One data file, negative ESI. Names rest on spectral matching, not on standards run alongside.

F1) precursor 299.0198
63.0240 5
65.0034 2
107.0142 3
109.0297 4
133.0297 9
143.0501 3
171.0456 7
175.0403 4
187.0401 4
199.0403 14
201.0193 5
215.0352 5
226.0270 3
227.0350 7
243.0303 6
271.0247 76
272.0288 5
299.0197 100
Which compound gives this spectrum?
Likely formula C15H8O7 ([M-H]-, ion C15H7O7-). Likely class: Isoflavonoids. CE 27.5.
Assigned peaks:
- 299.0197 C15H7O7- precursor
- 243.0303 C13H7O5- (loss of C2O2)
- 227.0350 C13H7O4- (loss of C2O3)
- 215.0352 C12H7O4- (loss of C3O3)
- 199.0403 C12H7O3- (loss of C3O4)
Ranked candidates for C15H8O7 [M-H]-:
- 0.12 O=c1c2c(O)cc(O)cc2oc2oc3cc(O)c(O)cc3c12 (in silico)
- 0.05 Demethylwedelolactone, O=c1oc2cc(O)cc(O)c2c2oc3cc(O)c(O)cc3c12
- 0.04 Isodemethylwedelolactone, O=c1oc2c(O)cc(O)cc2c2oc3cc(O)c(O)cc3c12
- 0.79 not listed

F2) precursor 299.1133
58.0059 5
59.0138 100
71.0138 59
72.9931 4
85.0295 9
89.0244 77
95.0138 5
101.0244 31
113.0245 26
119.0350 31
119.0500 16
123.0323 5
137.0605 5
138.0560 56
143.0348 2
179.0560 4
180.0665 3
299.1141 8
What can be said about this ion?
Salidroside, C14H20O7, [M-H]-, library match (level 2). SMILES OCC1OC(OCCc2ccc(O)cc2)C(O)C(O)C1O A positional isomer or stereoisomer could give the same spectrum. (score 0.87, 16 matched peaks). CE 27.5.
Assigned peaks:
- 299.1141 C14H19O7- precursor
- 137.0605 C8H9O2-
- 119.0500 C8H7O-
- 119.0350 C4H7O4-
- 113.0245 C5H5O3-
- 101.0244 C4H5O3-
- 95.0138 C5H3O2-
- 89.0244 C3H5O3-
- 85.0295 C4H5O2-
- 72.9931 C2HO3-
- 71.0138 C3H3O2-
- 59.0138 C2H3O2-

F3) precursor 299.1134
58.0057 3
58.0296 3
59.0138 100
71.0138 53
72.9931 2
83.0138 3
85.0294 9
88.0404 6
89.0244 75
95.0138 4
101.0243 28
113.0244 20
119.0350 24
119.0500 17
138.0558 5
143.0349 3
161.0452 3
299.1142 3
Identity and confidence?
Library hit: Salidroside; C14H20O7; [M-H]-; OCC1OC(OCCc2ccc(O)cc2)C(O)C(O)C1O. A positional isomer or stereoisomer could give the same spectrum. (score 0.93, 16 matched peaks). CE 27.5.
Assigned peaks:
- 299.1142 C14H19O7- precursor
- 119.0500 C8H7O-
- 119.0350 C4H7O4-
- 113.0244 C5H5O3-
- 101.0243 C4H5O3-
- 95.0138 C5H3O2-
- 89.0244 C3H5O3-
- 85.0294 C4H5O2-
- 83.0138 C4H3O2-
- 72.9931 C2HO3-
- 71.0138 C3H3O2-
- 59.0138 C2H3O2-

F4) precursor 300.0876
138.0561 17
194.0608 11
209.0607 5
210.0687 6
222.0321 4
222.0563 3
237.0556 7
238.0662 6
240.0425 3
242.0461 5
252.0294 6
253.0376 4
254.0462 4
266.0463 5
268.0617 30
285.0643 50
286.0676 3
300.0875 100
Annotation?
Likely formula C16H15NO5 ([M-H]-, ion C16H14NO5-). CE 27.5.
Assigned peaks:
- 300.0875 C16H14NO5- precursor
- 285.0643 C15H11NO5-•
- 268.0617 C15H10NO4- (loss of CH4O)
- 266.0463 C15H8NO4- (loss of CH6O)
- 254.0462 C14H8NO4- (loss of C2H6O)
- 242.0461 C13H8NO4- (loss of C3H6O)
- 237.0556 C15H9O3- (loss of CH5NO2)
- 222.0563 C14H8NO2- (loss of C2H6O3)
- 210.0687 C14H10O2-•
- 209.0607 C14H9O2- (loss of C2H5NO3)
- 194.0608 C13H8NO-
- 138.0561 C7H8NO2-

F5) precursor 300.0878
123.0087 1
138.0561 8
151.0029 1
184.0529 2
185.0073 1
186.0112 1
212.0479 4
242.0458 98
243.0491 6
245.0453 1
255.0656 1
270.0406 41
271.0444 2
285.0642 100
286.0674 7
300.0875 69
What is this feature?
Likely formula C16H15NO5 ([M-H]-, ion C16H14NO5-). CE 27.5.
Assigned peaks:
- 300.0875 C16H14NO5- precursor
- 285.0642 C15H11NO5-•
- 242.0458 C13H8NO4- (loss of C3H6O)
- 138.0561 C7H8NO2-
Ranked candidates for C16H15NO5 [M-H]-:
- 0.10 Citrusinine I, COc1cc(O)c2c(=O)c3cccc(O)c3n(C)c2c1OC
- 0.03 Citpressine I, COc1cc(O)c2c(=O)c3ccc(O)c(OC)c3n(C)c2c1
- 0.87 not listed

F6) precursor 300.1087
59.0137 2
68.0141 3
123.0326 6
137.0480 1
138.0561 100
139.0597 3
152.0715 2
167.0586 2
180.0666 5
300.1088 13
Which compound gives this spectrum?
Ion formula C13H18NO7-; adduct and structure open. CE 27.5.
Assigned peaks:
- 300.1088 C13H18NO7- precursor
- 180.0666 C9H10NO3-
- 138.0561 C7H8NO2-

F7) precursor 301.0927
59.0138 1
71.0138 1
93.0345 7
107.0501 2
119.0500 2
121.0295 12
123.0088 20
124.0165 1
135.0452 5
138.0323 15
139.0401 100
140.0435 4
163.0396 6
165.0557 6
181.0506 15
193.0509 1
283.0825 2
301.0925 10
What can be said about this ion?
Likely formula C13H18O8 ([M-H]-, ion C13H17O8-). CE 27.5.
Assigned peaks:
- 301.0925 C13H17O8- precursor
- 181.0506 C9H9O4-
- 165.0557 C9H9O3-
- 163.0396 C9H7O3-
- 139.0401 C7H7O3-
- 138.0323 C7H6O3-•
- 135.0452 C8H7O2-
- 121.0295 C7H5O2-
- 93.0345 C6H5O-
Ranked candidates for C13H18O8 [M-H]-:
- 0.07 Calleryanin, OCc1ccc(OC2OC(CO)C(O)C(O)C2O)c(O)c1
- 0.03 OCc1ccc(O)c(OC2OC(CO)C(O)C(O)C2O)c1 (in silico)
- 0.90 not listed

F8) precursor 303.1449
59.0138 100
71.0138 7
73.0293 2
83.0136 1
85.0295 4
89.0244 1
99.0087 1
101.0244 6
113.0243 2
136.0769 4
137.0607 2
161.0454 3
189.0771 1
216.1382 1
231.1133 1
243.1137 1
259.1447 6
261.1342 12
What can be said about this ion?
Likely formula C14H24O7 ([M-H]-, ion C14H23O7-). Likely class: Fatty Acyls. CE 27.5.
Assigned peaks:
- 101.0244 C4H5O3-
- 85.0295 C4H5O2-
- 71.0138 C3H3O2-
- 59.0138 C2H3O2-
Ranked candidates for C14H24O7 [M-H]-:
- 0.15 CCC=CCCOC1OC(COC(C)=O)C(O)C(O)C1O (in silico)
- 0.85 not listed

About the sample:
Source given for the study: Bletilla striata
Acquired on: Q Exactive
Data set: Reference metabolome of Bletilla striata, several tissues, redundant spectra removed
